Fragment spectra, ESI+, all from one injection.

{"id": "S1", "pepmass": 452.2767, "z": "1+", "ms2": [[313.2578, 11], [312.2583, 23], [311.2569, 100, "C19H35O3+"], [280.2614, 15, "C18H34NO+"], [219.2046, 12], [218.9339, 9], [173.0168, 14], [137.1307, 9, "C10H17+"], [121.1019, 12, "C9H13+"], [95.0819, 18]]}
Fragments are those of a lysophosphatidylethanolamine. Mass fits LPE 16:1, C21H42NO7P, as [M+H]+. tR 359 s.

{"id": "S2", "pepmass": 466.3280, "z": "1+", "ms2": [[466.3279, 7, "C23H49NO6P+ (precursor)"], [313.3307, 7], [312.8634, 6], [312.3237, 21, "C20H42NO+"], [310.3018, 6], [296.3214, 9], [295.3181, 23], [294.3492, 11], [294.3135, 100, "C20H40N+"], [98.9824, 12, "H4O4P+"]]}
The ion is C23H49NO6P+. Likely class: Glycerophospholipids. Estimated probability 0.97. tR 439 s.

{"id": "S3", "pepmass": 758.5682, "z": "1+", "ms2": [[724.3846, 8], [723.3875, 12], [575.5250, 9], [553.2582, 11], [525.2227, 11], [185.0747, 13], [184.1016, 11], [184.0723, 100, "C5H15NO4P+"], [138.0481, 8], [86.0932, 20]]}
PC 34:2, C42H80NO8P, [M+H]+; phosphatidylcholine by its class-specific fragments. tR 442 s.

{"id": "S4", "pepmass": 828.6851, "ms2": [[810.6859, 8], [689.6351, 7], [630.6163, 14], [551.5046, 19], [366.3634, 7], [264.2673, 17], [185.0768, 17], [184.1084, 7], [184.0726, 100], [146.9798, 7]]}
No annotation. tR 478 s.

{"id": "S5", "pepmass": 692.5204, "z": "1+", "ms2": [[553.5024, 20], [552.5117, 13], [551.4985, 67, "C35H67O4+"], [550.4882, 58], [549.4859, 77, "C35H65O4+"], [379.3446, 14], [333.2376, 12], [241.2441, 22], [184.0715, 100, "C5H15NO4P+"], [123.1146, 14]]}
The ion is C37H75NO8P+. Likely class: Glycerophospholipids. Estimated probability 1.00. tR 502 s.

{"id": "S6", "pepmass": 538.3851, "z": "1+", "ms2": [[438.1914, 17], [398.3737, 32], [397.3683, 100, "C25H49O3+"], [256.2619, 19, "C16H34NO+"], [198.0826, 16], [187.1417, 16], [155.0079, 17], [140.0641, 20], [123.1156, 17, "C9H15+"], [121.0990, 16]]}
LPE 22:0, C27H56NO7P, [M+H]+; lysophosphatidylethanolamine by its class-specific fragments. Branching and the place of the chain on the backbone are not determined. tR 508 s.

{"id": "S7", "pepmass": 648.6263, "z": "1+", "ms2": [[612.6031, 15, "C42H78NO+ (2 H2O lost)"], [554.4952, 9], [308.2248, 8], [283.3240, 8], [282.2774, 13, "C18H36NO+"], [265.2713, 21], [264.2682, 100, "C18H34N+"], [260.2377, 8, "C18H30N+"], [252.2685, 18, "C17H34N+"], [184.0721, 11]]}
Head-group and chain ions give ceramide: Cer 18:1;O2/24:1, C42H81NO3, [M+H]+. Double-bond positions are not determined. tR 528 s.

{"id": "S8", "pepmass": 552.4031, "z": "1+", "ms2": [[550.6288, 17], [412.3888, 22], [411.4479, 14], [411.3813, 100, "C26H51O3+"], [380.3860, 14, "C25H50NO+"], [265.2727, 14], [264.2668, 39, "C18H34N+"], [216.0639, 14], [198.0493, 15], [95.0857, 14, "C7H11+"]]}
[M+H]+ of LPE 23:0, C28H58NO7P (rule-based lipid annotation). tR 542 s.

{"id": "S9", "pepmass": 648.6277, "z": "1+", "ms2": [[646.4698, 20], [631.6375, 20], [325.2838, 18], [283.2800, 15], [282.2786, 17, "C18H36NO+"], [265.2721, 33], [264.2680, 100, "C18H34N+"], [252.2664, 25, "C17H34N+"], [192.1432, 14], [121.1020, 16, "C9H13+"]]}
Cer 18:1;O2/24:1, C42H81NO3, [M+H]+; ceramide by its class-specific fragments. tR 566 s.

{"id": "S10", "pepmass": 622.6125, "z": "1+", "ms2": [[620.4855, 13], [620.4506, 9], [282.2791, 14, "C18H36NO+"], [267.1332, 10], [265.2712, 19], [264.3075, 8], [264.2669, 100, "C18H34N+"], [250.1339, 8], [236.2416, 10], [115.0865, 11]]}
Head-group and chain ions give ceramide: Cer 18:1;O2/22:0, C40H79NO3, [M+H]+. Double-bond positions are not determined. tR 585 s.

{"id": "S11", "pepmass": 810.6007, "z": "1+", "ms2": [[810.5946, 34, "C46H85NO8P+ (precursor)"], [808.5755, 15], [808.5096, 12], [725.5545, 15], [643.5284, 14, "C41H71O5+"], [261.1688, 13, "C13H25O5+"], [233.1726, 12, "C12H25O4+"], [185.1131, 12], [184.0715, 100, "C5H15NO4P+"], [157.0969, 12]]}
phosphatidylcholine; PC 38:4; C46H84NO8P; [M+H]+. tR 586 s.

{"id": "S12", "pepmass": 718.5349, "z": "1+", "ms2": [[601.5178, 13], [578.5194, 44], [577.5151, 100, "C37H69O4+"], [576.5037, 33], [575.5027, 61, "C37H67O4+"], [498.2795, 26], [497.2792, 41], [184.0728, 14, "C5H15NO4P+"], [109.0988, 14], [97.0984, 15]]}
The ion is C39H77NO8P+. Likely class: Glycerophospholipids. Estimated probability 0.98. tR 659 s.

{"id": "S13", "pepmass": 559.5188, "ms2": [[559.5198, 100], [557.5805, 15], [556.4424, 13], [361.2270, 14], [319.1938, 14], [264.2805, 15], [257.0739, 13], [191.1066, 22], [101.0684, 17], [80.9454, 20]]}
No confident match or formula. tR 675 s.

{"id": "S14", "pepmass": 716.5200, "z": "1+", "ms2": [[579.5200, 16], [578.5218, 26], [577.5179, 100, "C37H69O4+"], [576.5041, 36], [575.5016, 95, "C37H67O4+"], [280.2637, 12, "C18H34NO+"], [239.2371, 14, "C16H31O+"], [215.1638, 12, "C12H23O3+"], [149.1298, 17], [141.1245, 12]]}
Lipid: PE 34:2 (C39H74NO8P, [M+H]+). tR 693 s.

{"id": "S15", "pepmass": 718.5359, "z": "1+", "ms2": [[579.5191, 20], [578.5224, 31], [577.5167, 100, "C37H69O4+"], [576.5048, 40, "C33H71NO4P+"], [575.5065, 69, "C37H67O4+"], [339.2849, 14], [321.2815, 14], [280.2775, 16], [265.2505, 26, "C18H33O+"], [239.2328, 36]]}
The ion is C39H77NO8P+. Likely class: Glycerophospholipids. Estimated probability 0.95. tR 704 s.

{"id": "S16", "pepmass": 538.5194, "z": "1+", "ms2": [[337.3708, 7], [335.1637, 7], [299.3023, 13], [283.2758, 13], [282.2789, 53, "C18H36NO+"], [265.2739, 14], [264.2677, 100, "C18H34N+"], [252.2657, 20, "C17H34N+"], [206.8882, 7], [103.0764, 7]]}
Level 3: Cer 18:1;O2/16:0 | C34H67NO3 | [M+H]+. tR 733 s.

{"id": "S17", "pepmass": 718.5380, "z": "1+", "ms2": [[715.6185, 7], [715.5519, 8], [605.5469, 12], [579.5246, 7], [578.5145, 33, "C36H68NO4+"], [577.5206, 100, "C37H69O4+"], [576.5052, 15, "C33H71NO4P+"], [575.5050, 30, "C37H67O4+"], [560.4941, 7], [137.1303, 7]]}
Fragments are those of a phosphatidylethanolamine. Mass fits PE 34:1, C39H76NO8P, as [M+H]+. tR 737 s.

{"id": "S18", "pepmass": 520.5093, "z": "1+", "ms2": [[282.2778, 12, "C18H36NO+"], [265.2709, 20], [264.2686, 100, "C18H34N+"], [252.2713, 14], [184.9808, 6], [107.0847, 6, "C8H11+"], [96.0847, 6], [95.0819, 7], [93.0689, 7, "C7H9+"], [79.0533, 6, "C6H7+"]]}
Head-group and chain ions give ceramide: Cer 18:1;O2/16:0, C34H67NO3, [M+H-H2O]+. Double-bond positions are not determined. tR 740 s.

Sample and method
Study organism: Homo sapiens
Instrument: maXis
Study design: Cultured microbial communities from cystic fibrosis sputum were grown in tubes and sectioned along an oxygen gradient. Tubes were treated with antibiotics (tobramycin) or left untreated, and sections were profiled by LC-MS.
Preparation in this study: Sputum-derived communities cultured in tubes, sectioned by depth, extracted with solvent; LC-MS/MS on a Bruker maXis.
Treatment: untreated
Material: sputum culture section
Dataset: 3D WinCF Tubes
MassIVE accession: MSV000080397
